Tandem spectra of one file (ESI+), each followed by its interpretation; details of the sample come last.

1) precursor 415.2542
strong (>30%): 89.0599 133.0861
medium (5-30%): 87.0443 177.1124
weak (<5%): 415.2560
C18H38O10, [M+H]+: Nonaethylene glycol or an isomer (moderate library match). OCCOCCOCCOCCOCCOCCOCCOCCOCCO. Class: Organic oxygen compounds / Organooxygen compounds. Retention time: 3.8 min.
Annotated peaks: 87.0443: C4H7O2+ | 89.0599: C4H9O2+ | 133.0861: C6H13O3+ | 177.1124: C8H17O4+ | 415.2560: C18H39O10+ precursor

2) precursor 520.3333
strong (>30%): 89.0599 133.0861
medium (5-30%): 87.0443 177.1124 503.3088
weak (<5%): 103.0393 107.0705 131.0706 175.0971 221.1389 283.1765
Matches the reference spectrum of undecaethylene glycol. Formula C22H46O12, ion [M+NH4]+, structure O(CCOCCOCCOCCOCCO)CCOCCOCCOCCOCCOCCO. (Organic oxygen compounds > Organooxygen compounds). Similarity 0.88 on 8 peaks. Retention time: 3.9 min.
Annotated peaks: 87.0443: C4H7O2+ | 89.0599: C4H9O2+ from *CCOCCO | 131.0706: C6H11O3+ | 133.0861: C6H13O3+ from *CCOCCOCCO | 175.0971: C8H15O4+ | 177.1124: C8H17O4+ from *CCOCCOCCOCCO | 221.1389: C10H21O5+ from *CCOCCOCCOCCOCCO

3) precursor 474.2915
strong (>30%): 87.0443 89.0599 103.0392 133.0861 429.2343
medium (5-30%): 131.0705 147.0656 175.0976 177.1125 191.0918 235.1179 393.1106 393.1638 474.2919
C20H44NO11+; most likely C20H40O11 as [M+NH4]+. No structure assigned. Estimated probability 0.95. Retention time: 3.9 min.
Annotated peaks: 87.0443: C4H7O2+ | 89.0599: C4H9O2+ | 103.0392: C4H7O3+ | 131.0705: C6H11O3+ | 133.0861: C6H13O3+ | 147.0656: C6H11O4+ | 175.0976: C8H15O4+ | 177.1125: C8H17O4+ | 191.0918: C8H15O5+ | 235.1179: C10H19O6+ | 429.2343: C18H37O11+ (C2H7N lost) | 474.2919: C20H44NO11+ precursor
Structure candidates for C20H40O11 [M+NH4]+, most likely first: CCOC(=O)COCCOCCOCCOCCOCCOCCOCCOCCO (in silico), p=0.19 | something else, p=0.81

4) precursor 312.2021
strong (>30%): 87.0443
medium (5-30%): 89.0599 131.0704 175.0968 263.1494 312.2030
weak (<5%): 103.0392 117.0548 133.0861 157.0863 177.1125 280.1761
C13H30NO7+; most likely C13H26O7 as [M+NH4]+. No structure assigned. Class: Organooxygen compounds. Estimated probability 0.98. Retention time: 3.9 min.
Annotated peaks: 87.0443: C4H7O2+ | 89.0599: C4H9O2+ | 131.0704: C6H11O3+ | 263.1494: C12H23O6+ (CH7NO lost) | 280.1761: C12H26NO6+ (CH4O lost) | 312.2030: C13H30NO7+ precursor
Structure candidates for C13H26O7 [M+NH4]+, most likely first: COCCOCCOCCOCCOCCOC(C)=O, p=0.18 | 2-methoxy-1,4,7,10,13,16-hexaoxacyclooctadecane, COC1COCCOCCOCCOCCOCCO1, p=0.07 | COCCOCCOCCOCCOCCOCC=O, p=0.03 | something else, p=0.72

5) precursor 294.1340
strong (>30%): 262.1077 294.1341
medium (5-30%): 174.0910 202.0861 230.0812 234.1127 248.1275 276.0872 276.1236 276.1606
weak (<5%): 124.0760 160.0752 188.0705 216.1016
C15H20NO5+; most likely C15H19NO5 as [M+H]+. No structure assigned. Estimated probability 0.88. Retention time: 4.0 min.
Annotated peaks: 124.0760: C7H10NO+ | 160.0752: C10H10NO+ | 174.0910: C11H12NO+ | 188.0705: C11H10NO2+ | 202.0861: C12H12NO2+ (C3H8O3 lost) | 216.1016: C13H14NO2+ (C2H6O3 lost) | 230.0812: C13H12NO3+ (C2H8O2 lost) | 234.1127: C13H16NO3+ (C2H4O2 lost) | 262.1077: C14H16NO4+ (CH4O lost) | 276.1236: C15H18NO4+ (H2O lost) | 294.1341: C15H20NO5+ precursor

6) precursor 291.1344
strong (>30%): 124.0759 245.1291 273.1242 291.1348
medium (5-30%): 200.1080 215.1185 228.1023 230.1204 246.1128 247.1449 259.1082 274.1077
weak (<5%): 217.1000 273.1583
Composition C15H19N2O4+; not identified further. Estimated probability 1.00. Retention time: 4.0 min.
Annotated peaks: 124.0759: C7H10NO+ | 200.1080: C13H14NO+ (C2H5NO3 lost) | 215.1185: C13H15N2O+ (C2H4O3 lost) | 228.1023: C14H14NO2+ (CH5NO2 lost) | 245.1291: C14H17N2O2+ (CH2O2 lost) | 246.1128: C14H16NO3+ (CH3NO lost) | 247.1449: C14H19N2O2+ (CO2 lost) | 259.1082: C14H15N2O3+ (CH4O lost) | 273.1242: C15H17N2O3+ (H2O lost) | 274.1077: C15H16NO4+ (NH3 lost) | 291.1348: C15H19N2O4+ precursor

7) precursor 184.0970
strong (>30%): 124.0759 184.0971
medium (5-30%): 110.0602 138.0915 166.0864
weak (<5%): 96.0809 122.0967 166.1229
Composition C9H14NO3+; not identified further. Estimated probability 1.00. Retention time: 4.0 min.
Annotated peaks: 110.0602: C6H8NO+ (C3H6O2 lost) | 124.0759: C7H10NO+ (C2H4O2 lost) | 138.0915: C8H12NO+ (CH2O2 lost) | 166.0864: C9H12NO2+ (H2O lost) | 184.0971: C9H14NO3+ precursor

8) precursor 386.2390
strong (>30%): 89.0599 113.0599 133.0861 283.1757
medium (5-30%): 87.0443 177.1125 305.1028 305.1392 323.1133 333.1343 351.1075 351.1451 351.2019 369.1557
C16H36NO9+; most likely C16H32O9 as [M+NH4]+. No structure assigned. Estimated probability 0.95. Retention time: 4.0 min.
Annotated peaks: 87.0443: C4H7O2+ | 89.0599: C4H9O2+ | 113.0599: C6H9O2+ | 133.0861: C6H13O3+ | 177.1125: C8H17O4+ | 283.1757: C12H27O7+ | 351.2019: C16H31O8+ (H2O + NH3 lost)

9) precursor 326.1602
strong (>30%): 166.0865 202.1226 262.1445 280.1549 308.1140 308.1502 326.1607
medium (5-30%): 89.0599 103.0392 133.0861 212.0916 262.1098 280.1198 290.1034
C16H24NO6+; most likely C16H23NO6 as [M+H]+. No structure assigned. Estimated probability 0.84. Retention time: 4.1 min.
Annotated peaks: 89.0599: C4H9O2+ | 103.0392: C4H7O3+ | 133.0861: C6H13O3+ | 166.0865: C9H12NO2+ | 202.1226: C13H16NO+ | 212.0916: C10H14NO4+ | 262.1445: C15H20NO3+ (CH2O2 + H2O lost) | 280.1549: C15H22NO4+ (CH2O2 lost) | 308.1502: C16H22NO5+ (H2O lost) | 326.1607: C16H24NO6+ precursor

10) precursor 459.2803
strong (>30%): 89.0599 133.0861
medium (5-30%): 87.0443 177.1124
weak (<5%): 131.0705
Composition C20H43O11+; not identified further. Class: Organooxygen compounds. Estimated probability 0.99. Retention time: 4.1 min.
Annotated peaks: 87.0443: C4H7O2+ | 89.0599: C4H9O2+ | 133.0861: C6H13O3+ | 177.1124: C8H17O4+

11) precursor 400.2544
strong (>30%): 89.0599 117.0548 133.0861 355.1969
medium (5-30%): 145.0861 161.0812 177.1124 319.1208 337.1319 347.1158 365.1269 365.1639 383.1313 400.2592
C17H38NO9+; most likely C17H34O9 as [M+NH4]+. No structure assigned. Class: Carboxylic acids and derivatives. Estimated probability 0.99. Retention time: 4.1 min.
Annotated peaks: 89.0599: C4H9O2+ | 117.0548: C5H9O3+ | 133.0861: C6H13O3+ | 145.0861: C7H13O3+ | 161.0812: C7H13O4+ | 177.1124: C8H17O4+ | 355.1969: C15H31O9+ (C2H7N lost) | 400.2592: C17H38NO9+ precursor
Structure candidates for C17H34O9 [M+NH4]+, most likely first: CCOC(=O)CCOCCOCCOCCOCCOCCOCCO, p=0.44 | CCOCCOCCOCCOCCOCCOCCOCC(=O)OC, p=0.03 | something else, p=0.53

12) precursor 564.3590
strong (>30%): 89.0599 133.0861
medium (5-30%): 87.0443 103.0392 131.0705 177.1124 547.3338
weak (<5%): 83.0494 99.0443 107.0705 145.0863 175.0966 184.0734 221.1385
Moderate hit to dodecaethylene glycol, OCCOCCOCCOCCOCCOCCOCCOCCOCCOCCOCCOCCO; C24H50O13 as [M+NH4]+. The formula is firmer than the structure. Class: Organooxygen compounds. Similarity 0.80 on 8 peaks. Retention time: 4.1 min.
Annotated peaks: 87.0443: C4H7O2+ | 89.0599: C4H9O2+ | 131.0705: C6H11O3+ | 133.0861: C6H13O3+ | 175.0966: C8H15O4+ | 177.1124: C8H17O4+ | 221.1385: C10H21O5+ | 547.3338: C24H51O13+ (NH3 lost)

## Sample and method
Source given for the study: environmental samples
Acquired on: Q Exactive
Preparation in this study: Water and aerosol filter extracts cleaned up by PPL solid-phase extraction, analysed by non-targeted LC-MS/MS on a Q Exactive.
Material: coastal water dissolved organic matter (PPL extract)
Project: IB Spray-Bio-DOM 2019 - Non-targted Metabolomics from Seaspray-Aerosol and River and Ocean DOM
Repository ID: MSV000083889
